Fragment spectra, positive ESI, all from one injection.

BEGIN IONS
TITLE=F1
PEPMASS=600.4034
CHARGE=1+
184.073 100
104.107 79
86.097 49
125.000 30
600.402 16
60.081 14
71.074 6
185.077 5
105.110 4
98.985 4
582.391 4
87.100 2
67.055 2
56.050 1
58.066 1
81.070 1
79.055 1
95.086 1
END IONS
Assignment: lysophosphatidylcholine; LPC 24:4; C32H58NO7P; [M+H]+. Retention time: 184 s.
Fragment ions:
60.081 C3H10N+
86.097 C5H12N+
98.985 H4O4P+
104.107 C5H14NO+
125.000 C2H6O4P+
184.073 C5H15NO4P+
600.402 C32H59NO7P+ precursor

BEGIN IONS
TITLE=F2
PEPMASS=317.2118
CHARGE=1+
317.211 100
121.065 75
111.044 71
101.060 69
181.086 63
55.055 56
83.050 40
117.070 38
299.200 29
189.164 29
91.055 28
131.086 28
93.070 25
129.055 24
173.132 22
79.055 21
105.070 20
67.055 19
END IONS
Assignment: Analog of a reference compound (CCC=CCC(O)C=CC1C(O)CC2OC(=CCCCC(=O)O)CC21); mass difference -34.0055, -H2O2. Ion C20H29O3+, neutral C20H28O3. Treat the relationship as a lead only. Retention time: 151 s.
Fragment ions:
55.055 C4H7+
67.055 C5H7+
79.055 C6H7+
83.050 C5H7O+
91.055 C7H7+
93.070 C7H9+
101.060 C5H9O2+
105.070 C8H9+
111.044 C6H7O2+
117.070 C9H9+
121.065 C8H9O+ (loss of C12H20O2)
129.055 C6H9O3+ (loss of C14H20)
131.086 C10H11+ (loss of C10H18O3)
181.086 C10H13O3+ (loss of C10H16)
299.200 C20H27O2+ (loss of H2O)
317.211 C20H29O3+ precursor

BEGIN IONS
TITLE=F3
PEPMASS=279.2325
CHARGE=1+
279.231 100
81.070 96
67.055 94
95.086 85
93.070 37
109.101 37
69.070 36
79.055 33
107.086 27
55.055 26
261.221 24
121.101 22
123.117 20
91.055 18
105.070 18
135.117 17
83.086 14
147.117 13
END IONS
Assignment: The ion is C18H31O2+. Class: Fatty Acyls. Retention time: 156 s.
Fragment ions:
55.055 C4H7+
67.055 C5H7+
69.070 C5H9+
79.055 C6H7+
81.070 C6H9+ (loss of C12H22O2)
83.086 C6H11+ (loss of C12H20O2)
91.055 C7H7+ (loss of C11H24O2)
93.070 C7H9+ (loss of C11H22O2)
95.086 C7H11+ (loss of C11H20O2)
105.070 C8H9+ (loss of C10H22O2)
107.086 C8H11+ (loss of C10H20O2)
109.101 C8H13+ (loss of C10H18O2)
121.101 C9H13+ (loss of C9H18O2)
123.117 C9H15+ (loss of C9H16O2)
135.117 C10H15+ (loss of C8H16O2)
147.117 C11H15+ (loss of C7H16O2)
261.221 C18H29O+ (loss of H2O)
279.231 C18H31O2+ precursor

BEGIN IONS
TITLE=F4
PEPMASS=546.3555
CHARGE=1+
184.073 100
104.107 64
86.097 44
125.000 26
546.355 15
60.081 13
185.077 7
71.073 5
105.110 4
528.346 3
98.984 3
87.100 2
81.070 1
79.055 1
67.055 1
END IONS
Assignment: Fragments are those of a lysophosphatidylcholine. Mass fits LPC 20:3, C28H52NO7P, as [M+H]+. Retention time: 176 s.
Fragment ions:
60.081 C3H10N+
86.097 C5H12N+
104.107 C5H14NO+
125.000 C2H6O4P+
184.073 C5H15NO4P+
546.355 C28H53NO7P+ precursor

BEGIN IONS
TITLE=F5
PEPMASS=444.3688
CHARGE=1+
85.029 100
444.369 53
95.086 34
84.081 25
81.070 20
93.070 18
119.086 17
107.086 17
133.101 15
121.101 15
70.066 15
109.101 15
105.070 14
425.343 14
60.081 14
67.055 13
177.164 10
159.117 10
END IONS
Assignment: Lipid: CAR 18:0;O (C25H49NO5, [M+H]+). Retention time: 170 s.
Fragment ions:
60.081 C3H10N+
67.055 C5H7+
70.066 C4H8N+
81.070 C6H9+
84.081 C5H10N+
85.029 C4H5O2+
93.070 C7H9+
95.086 C7H11+
105.070 C8H9+
107.086 C8H11+
109.101 C8H13+
119.086 C9H11+
121.101 C9H13+
133.101 C10H13+
159.117 C12H15+
177.164 C13H21+
444.369 C25H50NO5+ precursor

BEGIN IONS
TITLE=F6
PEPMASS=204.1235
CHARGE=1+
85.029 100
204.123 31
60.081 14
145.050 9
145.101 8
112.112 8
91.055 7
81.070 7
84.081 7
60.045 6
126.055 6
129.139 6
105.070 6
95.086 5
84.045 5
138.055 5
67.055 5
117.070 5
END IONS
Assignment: The ion is C9H18NO4+. Retention time: 161 s.
Fragment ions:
60.045 C2H6NO+ (loss of C7H12O3)
60.081 C3H10N+ (loss of C6H8O4)
67.055 C5H7+ (loss of C4H11NO4)
81.070 C6H9+ (loss of C3H9NO4)
84.045 C4H6NO+ (loss of C5H12O3)
84.081 C5H10N+ (loss of C4H8O4)
85.029 C4H5O2+ (loss of C5H13NO2)
91.055 C7H7+ (loss of C2H11NO4)
95.086 C7H11+ (loss of C2H7NO4)
105.070 C8H9+ (loss of CH9NO4)
112.112 C7H14N+ (loss of C2H4O4)
126.055 C6H8NO2+ (loss of C3H10O2)
138.055 C7H8NO2+ (loss of C2H10O2)
145.050 C6H9O4+ (loss of C3H9N)
204.123 C9H18NO4+ precursor

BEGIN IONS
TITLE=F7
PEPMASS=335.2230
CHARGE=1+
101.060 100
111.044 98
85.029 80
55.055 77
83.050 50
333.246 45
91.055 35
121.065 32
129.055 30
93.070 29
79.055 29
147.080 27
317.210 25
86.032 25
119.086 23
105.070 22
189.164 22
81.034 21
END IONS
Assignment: The ion is C20H31O4+. Retention time: 151 s.
Fragment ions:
55.055 C4H7+
79.055 C6H7+
81.034 C5H5O+
83.050 C5H7O+
85.029 C4H5O2+
91.055 C7H7+
93.070 C7H9+
101.060 C5H9O2+
105.070 C8H9+
111.044 C6H7O2+
119.086 C9H11+
121.065 C8H9O+
129.055 C6H9O3+
147.080 C10H11O+ (loss of C10H20O3)
189.164 C14H21+ (loss of C6H10O4)
Candidates, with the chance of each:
PGI2, CCCCCC(O)C=CC1C(O)CC2OC(=CCCCC(=O)O)CC21 as [M+H-H2O]+ 25%
6-keto-PGF1a, CCCCCC(O)C=CC1C(O)CC(O)C1CC(=O)CCCCC(=O)O as [M+H-2H2O]+ 8%
something else 67%

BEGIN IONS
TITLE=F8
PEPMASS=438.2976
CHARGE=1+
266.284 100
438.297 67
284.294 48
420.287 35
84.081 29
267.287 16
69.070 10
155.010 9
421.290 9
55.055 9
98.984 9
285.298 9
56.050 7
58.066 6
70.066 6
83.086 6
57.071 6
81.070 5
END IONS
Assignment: [M+H]+ of C21H44NO6P. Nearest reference: LPE O-16:1; the fit is partial. (ether lysophosphatidylethanolamine). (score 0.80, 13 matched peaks). Retention time: 177 s.
Fragment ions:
81.070 C6H9+
83.086 C6H11+
84.081 C5H10N+
98.984 H4O4P+
155.010 C3H8O5P+
266.284 C18H36N+ (loss of C3H9O6P)
284.294 C18H38NO+ (loss of C3H7O5P)
420.287 C21H43NO5P+ (loss of H2O)
438.297 C21H45NO6P+ precursor

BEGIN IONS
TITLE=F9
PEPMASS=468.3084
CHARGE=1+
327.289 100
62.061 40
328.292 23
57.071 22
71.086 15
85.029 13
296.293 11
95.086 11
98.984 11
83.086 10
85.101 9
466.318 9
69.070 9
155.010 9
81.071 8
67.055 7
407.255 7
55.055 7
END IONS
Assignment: Fragments are those of a lysophosphatidylethanolamine. Mass fits LPE 17:0, C22H46NO7P, as [M+H]+. The spectrum gives chain length, not branching or attachment site. Retention time: 179 s.
Fragment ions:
55.055 C4H7+
57.071 C4H9+
62.061 C2H8NO+
67.055 C5H7+
69.070 C5H9+
71.086 C5H11+
81.071 C6H9+
83.086 C6H11+
85.029 C4H5O2+
85.101 C6H13+
95.086 C7H11+
98.984 H4O4P+
155.010 C3H8O5P+
327.289 C20H39O3+ (loss of C2H8NO4P)
407.255 C20H40O6P+ (loss of C2H7NO)

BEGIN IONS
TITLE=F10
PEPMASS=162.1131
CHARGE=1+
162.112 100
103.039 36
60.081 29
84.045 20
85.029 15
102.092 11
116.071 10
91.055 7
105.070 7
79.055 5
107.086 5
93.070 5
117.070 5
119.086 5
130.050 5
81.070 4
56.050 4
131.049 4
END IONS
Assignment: The ion is C7H16NO3+. Retention time: 154 s.
Fragment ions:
56.050 C3H6N+ (loss of C4H10O3)
60.081 C3H10N+ (loss of C4H6O3)
79.055 C6H7+ (loss of CH9NO3)
81.070 C6H9+ (loss of CH7NO3)
84.045 C4H6NO+ (loss of C3H10O2)
85.029 C4H5O2+ (loss of C3H11NO)
91.055 C7H7+ (loss of H9NO3)
102.092 C5H12NO+ (loss of C2H4O2)
103.039 C4H7O3+ (loss of C3H9N)
116.071 C5H10NO2+ (loss of C2H6O)
162.112 C7H16NO3+ precursor

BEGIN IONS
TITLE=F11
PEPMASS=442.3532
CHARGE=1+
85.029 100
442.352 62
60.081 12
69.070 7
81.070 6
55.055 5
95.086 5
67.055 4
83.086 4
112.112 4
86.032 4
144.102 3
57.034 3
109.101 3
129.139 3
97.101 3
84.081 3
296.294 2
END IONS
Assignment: acylcarnitine; CAR 18:1;O; C25H47NO5; [M+H]+. Retention time: 164 s.
Fragment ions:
55.055 C4H7+
60.081 C3H10N+
67.055 C5H7+
69.070 C5H9+
81.070 C6H9+
83.086 C6H11+
85.029 C4H5O2+
95.086 C7H11+
112.112 C7H14N+
442.352 C25H48NO5+ precursor

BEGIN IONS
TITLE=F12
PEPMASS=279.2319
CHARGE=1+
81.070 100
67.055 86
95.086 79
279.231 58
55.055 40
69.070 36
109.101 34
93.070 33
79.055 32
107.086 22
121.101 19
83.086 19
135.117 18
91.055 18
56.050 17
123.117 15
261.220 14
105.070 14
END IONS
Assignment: The ion is C18H31O2+. Class: Fatty Acyls. Retention time: 167 s.
Fragment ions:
55.055 C4H7+
67.055 C5H7+
69.070 C5H9+
79.055 C6H7+
81.070 C6H9+ (loss of C12H22O2)
83.086 C6H11+ (loss of C12H20O2)
91.055 C7H7+ (loss of C11H24O2)
93.070 C7H9+ (loss of C11H22O2)
95.086 C7H11+ (loss of C11H20O2)
105.070 C8H9+ (loss of C10H22O2)
107.086 C8H11+ (loss of C10H20O2)
109.101 C8H13+ (loss of C10H18O2)
121.101 C9H13+ (loss of C9H18O2)
123.117 C9H15+ (loss of C9H16O2)
135.117 C10H15+ (loss of C8H16O2)
279.231 C18H31O2+ precursor

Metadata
Organism: Mus musculus
MS platform: Q Exactive Plus
Study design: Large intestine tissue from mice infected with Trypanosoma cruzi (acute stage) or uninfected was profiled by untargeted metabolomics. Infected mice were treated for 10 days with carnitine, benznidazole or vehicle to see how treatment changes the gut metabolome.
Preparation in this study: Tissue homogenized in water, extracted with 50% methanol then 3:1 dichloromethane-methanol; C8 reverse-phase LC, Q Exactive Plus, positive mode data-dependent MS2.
This injection: intestine segment position: A; time: 10 days of treatment; health: acute Chagas disease (T. cruzi infected); material: large intestine tissue; treatment: carnitine
Project: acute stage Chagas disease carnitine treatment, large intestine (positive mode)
